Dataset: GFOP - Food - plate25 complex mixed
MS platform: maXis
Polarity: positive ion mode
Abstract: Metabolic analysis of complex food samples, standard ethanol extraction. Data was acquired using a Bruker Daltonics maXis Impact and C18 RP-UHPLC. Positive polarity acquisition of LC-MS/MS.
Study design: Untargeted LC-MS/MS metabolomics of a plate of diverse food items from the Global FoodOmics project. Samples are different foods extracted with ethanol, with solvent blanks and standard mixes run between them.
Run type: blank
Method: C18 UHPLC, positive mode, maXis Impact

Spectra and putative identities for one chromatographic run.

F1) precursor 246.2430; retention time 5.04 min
**very strong, over 50%** 246.243 [precursor]
**medium, 4 to 15%** 70.067 81.070 [C6H9+] 88.075 102.092 106.087 228.231 [C14H30NO+ (H2O lost)]
ID: Ion formula C14H32NO2+; adduct and structure open.

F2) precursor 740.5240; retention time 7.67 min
**very strong, over 50%** 599.503 [C39H67O4+]
**strong, 15 to 50%** 600.506
**medium, 4 to 15%** 121.099 135.117 [C10H15+] 184.074 263.240 306.276 307.284 337.275 [C21H37O3+]
**weak, up to 4%** 81.073 168.078 601.506
ID: Ion formula C41H75NO8P+; adduct and structure open. Class: Glycerophospholipids.

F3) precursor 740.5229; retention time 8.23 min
**very strong, over 50%** 599.504 [C39H67O4+]
**strong, 15 to 50%** 168.079 [C5H15NO3P+] 184.073 600.507
**medium, 4 to 15%** 95.086 [C7H11+] 263.237 [C18H31O+] 306.285 601.511 683.507
**weak, up to 4%** 137.133 163.149
ID: Ion formula C41H75NO8P+; adduct and structure open.

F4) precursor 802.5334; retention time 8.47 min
**very strong, over 50%** 184.073
**strong, 15 to 50%** 146.981 [C2H5NaO4P+] 619.470 802.541 [precursor]
**medium, 4 to 15%** 185.078 597.481 620.474 743.464 [C41H69NaO8P+ (C3H9N lost)] 744.465 800.608
**weak, up to 4%** 598.484 621.483
ID: Ion formula C44H78NNaO8P+; adduct and structure open.

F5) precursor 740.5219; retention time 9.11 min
**very strong, over 50%** 184.074
**strong, 15 to 50%** 168.079 [C5H15NO3P+] 306.279 [C20H36NO+]
**medium, 4 to 15%** 307.279 337.272 [C21H37O3+] 599.507 603.537 [C39H71O4+]
**weak, up to 4%** 125.002 150.066 185.073 265.253 308.292 338.272 537.528 600.512 683.500
ID: Ion formula C41H75NO8P+; adduct and structure open.

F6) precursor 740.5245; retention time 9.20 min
**very strong, over 50%** 184.073
**strong, 15 to 50%** 168.078 [C5H15NO3P+] 306.281 337.274 [C21H37O3+] 599.504 [C39H67O4+]
**medium, 4 to 15%** 307.281 308.294 [C20H38NO+] 600.505 603.536 [C39H71O4+] 683.493
**weak, up to 4%** 124.999 146.979 185.079
ID: Ion formula C41H75NO8P+; adduct and structure open.

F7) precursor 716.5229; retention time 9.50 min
**very strong, over 50%** 184.074 575.504 [C37H67O4+]
**strong, 15 to 50%** 576.507
**medium, 4 to 15%** 168.078 [C5H15NO3P+] 239.235 306.282 313.275 [C19H37O3+] 327.290 [C20H39O3+] 337.275 577.513
**weak, up to 4%** 95.085 109.101 263.238 307.294 621.486
ID: Ion formula C39H75NO8P+; adduct and structure open.

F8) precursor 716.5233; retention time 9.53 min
**very strong, over 50%** 575.504 [C37H67O4+]
**strong, 15 to 50%** 184.073 576.507
**medium, 4 to 15%** 239.238 [C16H31O+] 263.237 [C18H31O+] 306.280 [C20H36NO+] 313.275 [C19H37O3+] 327.292 337.273 [C21H37O3+] 577.512
**weak, up to 4%** 95.086 109.101 123.118 137.133 168.079
ID: Ion formula C39H75NO8P+; adduct and structure open.

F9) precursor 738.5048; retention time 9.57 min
**very strong, over 50%** 184.073
**strong, 15 to 50%** 164.008 [C2H8NNaO4P+] 306.281 575.504 [C37H67O4+] 597.486 695.463 [C37H69NaO8P+ (C2H5N lost)] 738.507 [precursor]
**medium, 4 to 15%** 120.966 185.078 308.296 [C20H38NO+] 576.502 598.496 599.495 601.523 683.488 696.484 735.530 735.570
ID: Ion formula C39H74NNaO8P+; adduct and structure open.

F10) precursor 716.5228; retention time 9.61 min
**very strong, over 50%** 575.504 [C37H67O4+]
**strong, 15 to 50%** 576.508
**medium, 4 to 15%** 184.074 239.237 [C16H31O+] 263.237 [C18H31O+] 306.279 [C20H36NO+] 313.274 [C19H37O3+] 577.509
**weak, up to 4%** 95.087 109.100 123.117 137.132 327.290 337.275
ID: Ion formula C39H75NO8P+; adduct and structure open.

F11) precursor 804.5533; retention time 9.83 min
**very strong, over 50%** 184.073
**strong, 15 to 50%** 146.981 621.485 745.478 [C43H70O8P+ (C3H9N lost)] 804.551 [precursor]
**medium, 4 to 15%** 86.096 [C5H12N+] 185.077 599.507 600.503 619.569 622.487 746.487 [C43H71O8P+•] 801.631
**weak, up to 4%** 186.079 620.576 800.616 802.627
ID: [M+H]+ of PC 38:7, C46H78NO8P.

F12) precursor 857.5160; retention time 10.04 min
**very strong, over 50%** 283.019 [C6H13NaO9P+]
**strong, 15 to 50%** 575.505 [C37H67O4+] 857.511 [precursor]
**medium, 4 to 15%** 184.071 284.020 305.980 576.506 597.484
**weak, up to 4%** 239.240 265.008 268.007 441.296 577.510 598.485 673.614
ID: Likely formula C43H79O13P ([M+Na]+, ion C43H79NaO13P+). Class: Glycerophospholipids.

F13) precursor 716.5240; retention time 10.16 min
**very strong, over 50%** 184.074 575.505 [C37H67O4+]
**strong, 15 to 50%** 313.273 [C19H37O3+] 327.291 [C20H39O3+] 576.509
**medium, 4 to 15%** 123.117 [C9H15+] 135.116 [C10H15+] 168.079 [C5H15NO3P+] 185.075 239.236 [C16H31O+] 263.236 [C18H31O+] 296.294 [C19H38NO+] 307.300 [C21H39O+] 328.295 392.293 419.261 577.522 [C37H69O4+] 577.548 599.505 600.515 621.480
**weak, up to 4%** 109.100 282.277 306.278 308.294 579.530
ID: Ion formula C39H75NO8P+; adduct and structure open. Class: Glycerophospholipids.

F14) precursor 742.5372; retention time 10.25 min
**very strong, over 50%** 184.073
**strong, 15 to 50%** 601.519 [C39H69O4+]
**medium, 4 to 15%** 168.078 [C5H15NO3P+] 602.524 605.549 [C39H73O4+]
**weak, up to 4%** 185.077 603.529 606.558
ID: Ion formula C41H77NO8P+; adduct and structure open.

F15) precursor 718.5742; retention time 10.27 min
**very strong, over 50%** 184.073
**strong, 15 to 50%** 327.288 [C20H39O3+] 575.502 [C37H67O4+] 576.507
**medium, 4 to 15%** 168.079 [C5H15NO3P+] 239.238 [C16H31O+] 306.280 [C20H36NO+] 313.273 [C19H37O3+] 328.287 577.512 579.533 [C37H71O4+] 599.507 621.487
**weak, up to 4%** 120.968 124.999 137.133 263.240 337.275 392.289 577.560 580.538 600.507 622.487 718.572 [precursor]
ID: Lipid: PC O-32:1 (C40H80NO7P, [M+H]+).

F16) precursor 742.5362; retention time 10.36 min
**very strong, over 50%** 184.073
**strong, 15 to 50%** 601.518 [C39H69O4+]
**medium, 4 to 15%** 168.079 [C5H15NO3P+] 602.524 605.549 [C39H73O4+]
**weak, up to 4%** 124.999 185.077 265.254 603.533 606.554
ID: Ion formula C41H77NO8P+; adduct and structure open. Class: Glycerophospholipids.

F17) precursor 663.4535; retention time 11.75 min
**very strong, over 50%** 495.266 [C30H40O4P+] 551.328 [C34H48O4P+] 607.391 [C38H56O4P+ (C4H8 lost)]
**strong, 15 to 50%** 439.203 [C26H32O4P+] 496.270 552.333 608.395 663.455 [precursor]
**medium, 4 to 15%** 383.139 [C22H24O4P+] 440.209 497.271 553.339 609.396
**weak, up to 4%** 136.061 311.294 661.471
ID: Putatively Tris(2,4-di-tert-butylphenyl)phosphate (C42H63O4P, [M+H]+): CC(C)(C)c1ccc(OP(=O)(Oc2ccc(C(C)(C)C)cc2C(C)(C)C)Oc2ccc(C(C)(C)C)cc2C(C)(C)C)c(C(C)(C)C)c1

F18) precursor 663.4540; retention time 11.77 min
**very strong, over 50%** 495.267 [C30H40O4P+] 551.331 [C34H48O4P+]
**strong, 15 to 50%** 439.201 [C26H32O4P+] 496.271 552.332 607.389 [C38H56O4P+ (C4H8 lost)] 663.456 [precursor]
**medium, 4 to 15%** 136.063 383.140 [C22H24O4P+] 440.208 [C26H33O4P+•] 553.337 608.397 [C38H57O4P+•] 609.401
**weak, up to 4%** 311.297 384.140 497.271
ID: [M+H]+, C42H63O4P, CC(C)(C)c1ccc(OP(=O)(Oc2ccc(C(C)(C)C)cc2C(C)(C)C)Oc2ccc(C(C)(C)C)cc2C(C)(C)C)c(C(C)(C)C)c1, Tris(2,4-di-tert-butylphenyl)phosphate [level 2]
